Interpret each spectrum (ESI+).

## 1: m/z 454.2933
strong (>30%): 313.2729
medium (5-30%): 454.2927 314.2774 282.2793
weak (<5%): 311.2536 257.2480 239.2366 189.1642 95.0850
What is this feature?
Fragment formulas: 313.2729 C19H37O3+, 282.2793 C18H36NO+. LPE 16:0, C21H44NO7P, [M+H]+; lysophosphatidylethanolamine by its class-specific fragments. tR 7.3 min.

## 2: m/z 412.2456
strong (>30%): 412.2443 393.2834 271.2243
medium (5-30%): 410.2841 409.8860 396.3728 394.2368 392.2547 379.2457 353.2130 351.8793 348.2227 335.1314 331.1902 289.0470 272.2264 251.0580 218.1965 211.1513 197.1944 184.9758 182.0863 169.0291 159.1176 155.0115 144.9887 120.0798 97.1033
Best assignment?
Assigned ions: 144.9887 CH6O6P+, 120.0798 C8H10N+. Lipid: LPE 13:0 (C18H38NO7P, [M+H]+). tR 6.1 min.

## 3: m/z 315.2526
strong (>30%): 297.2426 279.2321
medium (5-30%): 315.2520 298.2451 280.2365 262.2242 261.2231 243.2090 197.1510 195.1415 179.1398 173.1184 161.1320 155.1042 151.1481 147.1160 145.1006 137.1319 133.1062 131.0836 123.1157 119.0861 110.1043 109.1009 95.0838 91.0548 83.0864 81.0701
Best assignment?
The ion is C18H35O4+. Estimated probability 1.00. tR 6.1 min.

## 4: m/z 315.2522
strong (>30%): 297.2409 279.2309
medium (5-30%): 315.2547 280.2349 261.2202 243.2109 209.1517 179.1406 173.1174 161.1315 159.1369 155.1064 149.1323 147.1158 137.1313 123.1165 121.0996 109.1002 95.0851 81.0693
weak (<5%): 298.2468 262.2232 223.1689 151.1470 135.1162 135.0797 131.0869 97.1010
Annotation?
Fragment formulas: 297.2409 C18H33O3+, 279.2309 C18H31O2+, 261.2202 C18H29O+, 123.1165 C9H15+, 95.0851 C7H11+, 81.0693 C6H9+. Level 3: related to FA 18:2;O, with +H2O (+18.0106 Da). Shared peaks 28, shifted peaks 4. Ion formula C18H35O4+. The scaffold is a hypothesis. tR 6.1 min.

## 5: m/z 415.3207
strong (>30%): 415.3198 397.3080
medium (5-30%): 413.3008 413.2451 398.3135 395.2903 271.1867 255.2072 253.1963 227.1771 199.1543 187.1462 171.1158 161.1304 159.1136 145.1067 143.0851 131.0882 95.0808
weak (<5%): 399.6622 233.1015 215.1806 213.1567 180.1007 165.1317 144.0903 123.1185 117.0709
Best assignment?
Peaks explained: 397.3080 C27H41O2+, 171.1158 C13H15+, 143.0851 C11H11+. The ion is C27H43O3+. Estimated probability 0.99. tR 5.9 min.

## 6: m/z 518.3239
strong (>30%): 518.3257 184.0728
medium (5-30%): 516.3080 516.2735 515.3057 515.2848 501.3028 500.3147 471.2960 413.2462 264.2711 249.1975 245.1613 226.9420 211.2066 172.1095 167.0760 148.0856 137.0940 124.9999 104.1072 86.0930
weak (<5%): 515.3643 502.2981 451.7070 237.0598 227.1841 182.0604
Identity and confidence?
Assigned ions: 184.0728 C5H15NO4P+, 182.0604 C12H8NO+, 124.9999 C2H6O4P+, 104.1072 C5H14NO+. Level 3: LPC 18:3 | C26H48NO7P | [M+H]+. Double-bond position and branching are not determined. tR 6.8 min.

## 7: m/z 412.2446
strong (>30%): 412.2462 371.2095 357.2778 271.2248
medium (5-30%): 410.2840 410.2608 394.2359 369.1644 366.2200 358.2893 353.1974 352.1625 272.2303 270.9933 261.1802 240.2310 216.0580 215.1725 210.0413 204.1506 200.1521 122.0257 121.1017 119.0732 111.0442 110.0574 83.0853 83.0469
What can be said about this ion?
Fragment formulas: 271.2248 C16H31O3+, 83.0853 C6H11+. Level 3: LPE 13:0 | C18H38NO7P | [M+H]+. tR 6.1 min.

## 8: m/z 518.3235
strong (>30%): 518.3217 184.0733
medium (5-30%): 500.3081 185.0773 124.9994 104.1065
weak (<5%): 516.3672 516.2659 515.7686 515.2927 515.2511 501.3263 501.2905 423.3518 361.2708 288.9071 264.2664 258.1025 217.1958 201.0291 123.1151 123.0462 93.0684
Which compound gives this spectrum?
Level 3: LPC 18:3 | C26H48NO7P | [M+H]+. The chain is known only by its carbons and double bonds. tR 6.8 min.

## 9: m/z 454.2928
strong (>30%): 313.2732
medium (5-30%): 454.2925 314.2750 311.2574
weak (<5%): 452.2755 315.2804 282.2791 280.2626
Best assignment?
Fragment formulas: 313.2732 C19H37O3+, 311.2574 C19H35O3+, 282.2791 C18H36NO+. Fragments are those of a lysophosphatidylethanolamine. Mass fits LPE 16:0, C21H44NO7P, as [M+H]+. The spectrum gives chain length, not branching or attachment site. tR 7.3 min.

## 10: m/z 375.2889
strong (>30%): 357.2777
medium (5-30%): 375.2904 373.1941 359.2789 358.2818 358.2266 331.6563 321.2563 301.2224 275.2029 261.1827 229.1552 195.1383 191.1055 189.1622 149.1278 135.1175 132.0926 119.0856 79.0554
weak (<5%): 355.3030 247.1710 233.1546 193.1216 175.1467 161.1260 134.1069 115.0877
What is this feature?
Assigned ions: 357.2777 C24H37O2+, 119.0856 C9H11+. The ion is C24H39O3+. Estimated probability 1.00. tR 5.8 min.
Ranked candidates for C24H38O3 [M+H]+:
  CC(CCC(=O)O)C1CC(=O)C2C3CCC4CCCCC4(C)C3CCC12C, p=10%
  CC(CCC(=O)O)C1CCC2C3C(=O)CC4CCCCC4(C)C3CCC12C, p=5%
  CC(CCC(=O)O)C1CCC2C3CC(=O)C4CCCCC4(C)C3CCC12C, p=4%
  something else, p=81%

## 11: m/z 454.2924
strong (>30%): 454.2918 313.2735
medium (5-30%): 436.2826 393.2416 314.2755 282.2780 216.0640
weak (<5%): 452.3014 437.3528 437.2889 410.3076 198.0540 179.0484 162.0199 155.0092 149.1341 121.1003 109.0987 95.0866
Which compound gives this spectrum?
Fragment formulas: 436.2826 C21H43NO6P+, 313.2735 C19H37O3+, 282.2780 C18H36NO+. Fragments are those of a lysophosphatidylethanolamine. Mass fits LPE 16:0, C21H44NO7P, as [M+H]+. tR 7.4 min.

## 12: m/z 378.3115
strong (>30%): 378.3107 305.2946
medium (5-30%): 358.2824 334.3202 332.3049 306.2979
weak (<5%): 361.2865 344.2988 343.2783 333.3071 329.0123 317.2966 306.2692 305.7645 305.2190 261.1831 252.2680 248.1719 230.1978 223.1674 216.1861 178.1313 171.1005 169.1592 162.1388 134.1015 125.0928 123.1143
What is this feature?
Likely formula C22H39N3O2 ([M+H]+, ion C22H40N3O2+). Class: Carboxylic acids and derivatives. Estimated probability 0.91. tR 6.1 min.
Ranked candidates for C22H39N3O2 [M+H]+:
  CCCCCCCCCCCCCCCC1NC(C(=O)O)Cc2[nH]cnc21 (in silico), p=19%
  something else, p=81%

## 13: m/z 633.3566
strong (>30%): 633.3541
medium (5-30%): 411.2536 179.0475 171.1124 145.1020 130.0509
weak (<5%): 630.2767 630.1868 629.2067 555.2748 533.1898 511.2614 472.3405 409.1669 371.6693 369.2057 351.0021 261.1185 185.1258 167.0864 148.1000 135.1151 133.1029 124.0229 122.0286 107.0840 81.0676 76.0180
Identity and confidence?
Unassigned. tR 6.5 min.

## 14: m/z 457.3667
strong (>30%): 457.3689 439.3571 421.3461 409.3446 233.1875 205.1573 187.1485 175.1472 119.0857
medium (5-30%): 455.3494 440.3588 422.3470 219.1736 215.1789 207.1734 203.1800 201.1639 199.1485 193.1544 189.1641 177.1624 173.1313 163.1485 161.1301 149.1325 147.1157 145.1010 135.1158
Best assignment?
Assigned ions: 439.3571 C30H47O2+, 421.3461 C30H45O+, 409.3446 C29H45O+, 205.1573 C14H21O+, 187.1485 C14H19+, 175.1472 C13H19+. The ion is C30H49O3+. Estimated probability 1.00. tR 6.4 min.

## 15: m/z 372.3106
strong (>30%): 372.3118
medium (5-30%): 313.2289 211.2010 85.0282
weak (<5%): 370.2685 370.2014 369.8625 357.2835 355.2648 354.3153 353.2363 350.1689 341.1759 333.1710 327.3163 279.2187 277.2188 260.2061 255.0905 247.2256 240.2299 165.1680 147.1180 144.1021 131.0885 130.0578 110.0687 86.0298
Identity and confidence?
Fragment formulas: 247.2256 C14H31O3+, 144.1021 C7H14NO2+, 85.0282 C4H5O2+. The ion is C21H42NO4+. Estimated probability 1.00. tR 7.1 min.

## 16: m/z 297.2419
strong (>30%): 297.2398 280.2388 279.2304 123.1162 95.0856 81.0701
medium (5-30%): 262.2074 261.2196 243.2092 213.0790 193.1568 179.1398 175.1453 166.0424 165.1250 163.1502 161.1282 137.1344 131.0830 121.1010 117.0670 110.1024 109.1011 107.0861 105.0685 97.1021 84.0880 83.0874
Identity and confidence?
Fragment formulas: 279.2304 C18H31O2+, 123.1162 C9H15+, 81.0701 C6H9+. The ion is C18H33O3+. Estimated probability 1.00. tR 6.1 min.

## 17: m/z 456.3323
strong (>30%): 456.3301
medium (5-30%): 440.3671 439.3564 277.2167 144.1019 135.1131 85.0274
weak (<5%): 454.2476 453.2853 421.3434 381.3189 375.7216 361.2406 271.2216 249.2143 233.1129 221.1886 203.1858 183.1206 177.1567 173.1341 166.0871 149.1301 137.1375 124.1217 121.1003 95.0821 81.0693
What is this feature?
Fragments: 277.2167 C18H29O2+, 85.0274 C4H5O2+. Fragments are those of a acylcarnitine. Mass fits CAR 18:2;O2, C25H45NO6, as [M+H]+. The places of the oxygens and of any double bond are not determined. tR 5.9 min.

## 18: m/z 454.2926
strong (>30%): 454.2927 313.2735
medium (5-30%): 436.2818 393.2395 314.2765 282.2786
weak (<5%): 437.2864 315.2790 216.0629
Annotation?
Fragment formulas: 436.2818 C21H43NO6P+, 393.2395 C19H38O6P+, 313.2735 C19H37O3+, 282.2786 C18H36NO+, 216.0629 C5H15NO6P+. Level 3: LPE 16:0 | C21H44NO7P | [M+H]+. tR 7.5 min.

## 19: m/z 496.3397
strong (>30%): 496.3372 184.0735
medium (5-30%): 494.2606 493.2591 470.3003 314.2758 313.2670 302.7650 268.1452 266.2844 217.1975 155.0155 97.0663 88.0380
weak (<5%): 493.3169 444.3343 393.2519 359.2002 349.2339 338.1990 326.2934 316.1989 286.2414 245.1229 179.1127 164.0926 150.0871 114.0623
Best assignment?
Fragment formulas: 266.2844 C18H36N+, 184.0735 C5H15NO4P+. The ion is C24H51NO7P+. Estimated probability 0.99. tR 7.4 min.

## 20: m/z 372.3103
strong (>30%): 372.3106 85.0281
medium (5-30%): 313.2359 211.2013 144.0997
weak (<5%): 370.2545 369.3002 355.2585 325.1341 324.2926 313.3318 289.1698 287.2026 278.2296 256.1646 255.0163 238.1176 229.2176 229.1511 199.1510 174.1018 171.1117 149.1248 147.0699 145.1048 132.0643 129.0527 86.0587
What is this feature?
Assigned ions: 313.2359 C18H33O4+, 85.0281 C4H5O2+. The ion is C21H42NO4+. Estimated probability 0.99. tR 7.0 min.

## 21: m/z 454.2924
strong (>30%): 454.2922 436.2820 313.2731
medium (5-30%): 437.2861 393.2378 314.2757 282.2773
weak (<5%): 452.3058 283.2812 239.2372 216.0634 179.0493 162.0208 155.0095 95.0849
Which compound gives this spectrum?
Fragment formulas: 436.2820 C21H43NO6P+, 393.2378 C19H38O6P+, 313.2731 C19H37O3+, 282.2773 C18H36NO+, 216.0634 C5H15NO6P+. LPE 16:0, C21H44NO7P, [M+H]+; lysophosphatidylethanolamine by its class-specific fragments. The spectrum gives chain length, not branching or attachment site. tR 7.4 min.

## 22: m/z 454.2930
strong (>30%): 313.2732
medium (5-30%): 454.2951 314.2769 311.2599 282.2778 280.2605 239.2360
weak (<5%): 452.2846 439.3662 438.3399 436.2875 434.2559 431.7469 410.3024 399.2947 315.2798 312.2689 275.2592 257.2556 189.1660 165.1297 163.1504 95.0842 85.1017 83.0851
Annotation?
Level 3: LPE 16:0 | C21H44NO7P | [M+H]+. tR 7.3 min.

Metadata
Organism or sample type: Mus musculus
MS platform: maXis
Health: autism spectrum disorder model
Dataset: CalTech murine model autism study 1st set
